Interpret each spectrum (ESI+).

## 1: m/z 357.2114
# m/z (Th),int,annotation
340.259,7,
322.252,7,
286.180,7,C13H24N3O4+ (C3H5NO lost)
281.054,7,
227.169,7,
197.128,22,C10H17N2O2+
196.131,11,C6H18N3O4+
189.128,14,C13H17O+
169.097,69,C8H13N2O2+
141.103,33,C7H13N2O+
120.082,14,C8H10N+
72.080,14,C4H10N+
70.067,100,C4H8N+
55.057,7,
ID: Composition C16H29N4O5+; not identified further. Retention time: 2.4 min.
Chance of each structure for C16H28N4O5 [M+H]+: 0.09 CC(C)CC(NC(=O)CNC(=O)C1CCCN1C(=O)C(C)N)C(=O)O; 0.04 CC(=O)NCCCCC(NC(=O)C1CCCN1C(=O)C(C)N)C(=O)O (in silico); 0.87 something else

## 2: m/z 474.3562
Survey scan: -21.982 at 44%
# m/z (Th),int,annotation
247.125,5,
203.182,5,C15H23+
175.148,6,
147.117,8,C11H15+
144.104,8,C7H14NO2+
135.122,5,
133.103,11,C10H13+
123.119,5,C9H15+
121.104,16,C9H13+
119.085,6,
109.105,5,
107.092,6,
95.086,20,C7H11+
93.075,6,
91.056,5,C7H7+
85.030,100,C4H5O2+
83.088,5,
81.072,30,C6H9+
79.058,10,
67.057,17,
60.081,16,C3H10N+
ID: [M+H]+ of CAR 22:5, C29H47NO4 (rule-based lipid annotation). Retention time: 2.5 min.

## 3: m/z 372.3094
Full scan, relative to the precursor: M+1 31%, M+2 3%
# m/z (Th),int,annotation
372.306,24,
355.242,6,
338.217,6,
337.235,6,
313.235,10,
245.207,6,
229.164,4,
228.178,9,
211.155,26,
210.151,21,
183.158,4,
182.157,7,C11H20NO+
144.102,4,C7H14NO2+
141.094,4,C8H13O2+
128.072,6,C6H10NO2+
95.089,6,
86.097,4,C5H12N+
85.030,100,C4H5O2+
83.085,4,C6H11+
71.087,6,C5H11+
60.085,4,
ID: Composition C21H42NO4+; not identified further. Class: Fatty Acyls. Retention time: 2.6 min.

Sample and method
Species: Haliotis discus hannai
Acquired on: ABI Sciex 5600 TripleTOF
This injection: treatment: 31 °C acute heat for 3 hours; acclimation: 30 °C for 62 days; method: positive ion mode, HILIC; material: hepatopancreas; heat exposure: group H exposure to 31°C for 3hours; chromatography: HILIC; Acquity UPLC BEH Amide (100 x 2.1mm, 1.7µm)
Study: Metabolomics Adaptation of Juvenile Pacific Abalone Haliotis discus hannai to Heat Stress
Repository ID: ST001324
